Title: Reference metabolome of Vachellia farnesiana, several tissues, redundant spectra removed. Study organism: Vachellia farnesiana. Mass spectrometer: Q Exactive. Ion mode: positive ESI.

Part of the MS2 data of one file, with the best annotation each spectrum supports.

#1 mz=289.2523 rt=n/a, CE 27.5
203.1793 100 C15H23+ loss of C5H10O
105.0703 99 C8H9+
119.0857 87 C9H11+
93.0703 86 C7H9+
107.0858 86 C8H11+
81.0705 84 C6H9+
133.1011 83 C10H13+
95.0861 70 C7H11+
289.2522 70 precursor
109.1014 68 C8H13+
147.1168 66 C11H15+
91.0547 65 C7H7+
149.1326 52 C11H17+
121.1015 50 C9H13+
67.0550 46 C5H7+
55.0551 45 C4H7+
145.1011 44 C11H13+
79.0548 42 C6H7+
69.0706 40 C5H9+
135.1170 38 C10H15+
131.0858 37 C10H11+
271.2417 34 C20H31+ loss of H2O
Annotation: The ion is C20H33O+. Class: Prenol lipids. (p = 1.00)

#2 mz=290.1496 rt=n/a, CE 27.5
160.0505 100 C8H6N3O+
258.1236 68 C14H16N3O2+ loss of CH4O
290.1497 50 precursor
81.0705 24 C6H9+
192.0764 5 C9H10N3O2+ loss of C6H10O
79.0548 5 C6H7+
55.0550 3
84.0446 2
57.0343 2
132.0554 2
259.1265 1
161.0536 1
99.0810 1
Annotation: Likely formula C15H19N3O3 ([M+H]+, ion C15H20N3O3+). (p = 0.99)

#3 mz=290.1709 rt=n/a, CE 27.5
173.1285 100 C8H17N2O2+
86.0970 74 C5H12N+
201.1232 20 C9H17N2O3+ loss of C3H7NO2
60.0452 19 C2H6NO+
87.0558 12 C3H7N2O+
128.1070 8 C7H14NO+
143.1179 6 C7H15N2O+
203.1391 4 C9H19N2O3+ loss of C3H5NO2
74.0607 3 C3H8NO+
120.0659 2 C4H10NO3+
56.9655 2
116.9857 2
84.0813 2 C5H10N+
174.1318 2
98.9758 1
267.0020 1
84.0450 1 C4H6NO+
131.0815 1 C5H11N2O2+
132.9579 1
70.0659 1 C4H8N+
272.1602 1 C12H22N3O4+ loss of H2O
146.9745 1
Annotation: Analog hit: Ser-Ile | CCC(C)C(NC(=O)C(N)CO)C(=O)O | [M+H]+ | delta +71.0371 | +C3H5NO. (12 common, 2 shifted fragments) Ion C12H24N3O5+, neutral C12H23N3O5. Probably an alanine-size residue added; the site is not known. The formula is firmer than the structure.

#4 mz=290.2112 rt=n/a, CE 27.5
290.2116 100 precursor
176.1435 48 C12H18N+
118.0654 13 C8H8N+
132.1020 9 C6H14NO2+
150.1125 8
88.0763 7 C4H10NO+
70.0657 7 C4H8N+
132.0810 4 C9H10N+
146.0964 4 C10H12N+
69.0707 3 C5H9+
57.0707 3 C4H9+
73.0293 3 C3H5O2+
114.0917 3 C6H12NO+
246.2425 2
84.0451 2 C4H6NO+
73.0655 2
133.0891 2
246.1476 1
81.0706 1
55.0187 1
134.0962 1
55.0549 1
Annotation: The ion is C18H28NO2+. (p = 0.98)

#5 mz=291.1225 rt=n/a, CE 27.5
215.0701 100 C13H11O3+ loss of C3H8O2
97.0652 89 C6H9O+
173.0233 70
163.0390 62 C9H7O3+
161.0233 36 C9H5O3+
69.0707 31 C5H9+
79.0549 16 C6H7+
135.0440 14 C8H7O2+
259.0966 14 C15H15O4+ loss of CH4O
191.0339 9 C10H7O4+
117.0338 9 C8H5O+
159.0442 9 C10H7O2+
145.0284 9 C9H5O2+
89.0390 8 C7H5+
241.0860 8 C15H13O3+ loss of CH6O2
233.0806 8 C13H13O4+ loss of C3H6O
133.0284 6 C8H5O2+
81.0705 6 C6H9+
67.0549 6 C5H7+
57.0343 5 C3H5O+
55.0550 5 C4H7+
61.0293 5 C2H5O2+
Annotation: The ion is C16H19O5+. (p = 0.97)

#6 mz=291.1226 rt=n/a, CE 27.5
97.0652 100 C6H9O+
215.0701 100 C13H11O3+ loss of C3H8O2
173.0233 81
163.0390 62 C9H7O3+
69.0706 43 C5H9+
161.0233 34 C9H5O3+
79.0549 19 C6H7+
135.0441 13 C8H7O2+
81.0705 12 C6H9+
159.0441 10 C10H7O2+
241.0857 10 C15H13O3+ loss of CH6O2
259.0964 10 C15H15O4+ loss of CH4O
145.0284 9 C9H5O2+
117.0338 9 C8H5O+
89.0392 9 C7H5+
95.0860 7 C7H11+
67.0550 7 C5H7+
55.0551 6 C4H7+
57.0344 6 C3H5O+
133.0283 6 C8H5O2+
291.1249 6 precursor
185.0596 6 C12H9O2+
Annotation: The ion is C16H19O5+. (p = 0.97)

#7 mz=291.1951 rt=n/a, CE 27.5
167.1065 100 C10H15O2+
121.1013 45 C9H13+
291.1947 36 precursor
109.0650 31 C7H9O+
93.0703 30 C7H9+
81.0705 26 C6H9+
107.0857 25 C8H11+
105.0701 23 C8H9+
79.0548 23 C6H7+
69.0706 18 C5H9+
91.0547 18 C7H7+
233.1531 17
149.0960 16 C10H13O+
135.0803 16 C9H11O+
273.1842 16 C18H25O2+ loss of H2O
95.0860 16 C7H11+
55.0551 12 C4H7+
119.0856 12 C9H11+
67.0550 12 C5H7+
131.0854 11 C10H11+
191.1067 9
125.0960 9 C8H13O+
Annotation: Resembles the [M+H]+ spectrum of FA 18:4;O (m/z 293.2111); the precursor differs by -H2. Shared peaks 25, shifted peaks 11. So [M+H]+ of C18H26O3. The scaffold is a hypothesis.

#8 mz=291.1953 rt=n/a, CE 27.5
291.1952 100 precursor
55.0551 8 C4H7+
79.0549 7 C6H7+
105.0702 7 C8H9+
81.0705 6 C6H9+
91.0548 6 C7H7+
93.0704 6 C7H9+
67.0550 5 C5H7+
119.0858 5 C9H11+
83.0861 4 C6H11+
133.0648 4 C9H9O+
147.0802 4 C10H11O+
107.0495 3 C7H7O+
95.0497 3 C6H7O+
69.0707 3 C5H9+
273.1852 3 C18H25O2+ loss of H2O
97.1016 3 C7H13+
107.0859 3 C8H11+
131.0855 3 C10H11+
95.0860 2 C7H11+
55.0187 2 C3H3O+
117.0699 2 C9H9+
Annotation: The ion is C18H27O3+. (p = 1.00)

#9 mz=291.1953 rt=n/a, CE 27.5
291.1953 100 precursor
79.0549 9 C6H7+
93.0704 9 C7H9+
55.0551 9 C4H7+
81.0706 8 C6H9+
91.0548 8 C7H7+
105.0702 7 C8H9+
67.0551 6 C5H7+
119.0859 6 C9H11+
69.0706 5 C5H9+
107.0860 5 C8H11+
97.1017 5 C7H13+
273.1851 5 C18H25O2+ loss of H2O
83.0862 4 C6H11+
147.0802 4 C10H11O+
131.0857 4 C10H11+
95.0860 4 C7H11+
95.0497 3 C6H7O+
133.0648 3 C9H9O+
121.1015 3 C9H13+
145.1014 3 C11H13+
107.0495 3 C7H7O+
Annotation: The ion is C18H27O3+. (p = 1.00)

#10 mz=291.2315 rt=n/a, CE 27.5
93.0704 100 C7H9+
79.0549 80 C6H7+
107.0859 56 C8H11+
291.2317 53 precursor
81.0705 49 C6H9+
135.1168 49 C10H15+
67.0550 46 C5H7+
121.1013 44 C9H13+
95.0860 36 C7H11+
91.0547 31 C7H7+
149.1325 29 C11H17+
105.0702 25 C8H9+
55.0551 25 C4H7+
119.0856 19 C9H11+
133.1013 18 C10H13+
69.0706 18 C5H9+
109.1013 16 C8H13+
147.1168 14 C11H15+
273.1846 11
95.0496 11 C6H7O+
163.1481 10 C12H19+
83.0861 10 C6H11+
Annotation: The ion is C19H31O2+. Class: Fatty Acyls. (p = 1.00)

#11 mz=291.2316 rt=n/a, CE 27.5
93.0704 100 C7H9+
79.0549 78 C6H7+
135.1168 64 C10H15+
107.0859 62 C8H11+
81.0705 58 C6H9+
291.2314 52 precursor
67.0550 43 C5H7+
121.1013 42 C9H13+
95.0860 39 C7H11+
91.0547 36 C7H7+
149.1324 33 C11H17+
55.0550 31 C4H7+
105.0703 23 C8H9+
69.0706 19 C5H9+
119.0857 19 C9H11+
109.1015 18 C8H13+
133.1010 17 C10H13+
161.1323 13 C12H17+
147.1167 13 C11H15+
83.0861 12 C6H11+
163.1481 12 C12H19+
95.0497 11 C6H7O+
Annotation: The ion is C19H31O2+. Class: Fatty Acyls. (p = 1.00)

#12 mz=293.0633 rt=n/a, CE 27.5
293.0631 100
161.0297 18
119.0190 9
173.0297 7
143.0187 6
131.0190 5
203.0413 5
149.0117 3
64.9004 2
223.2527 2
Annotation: Not annotated.
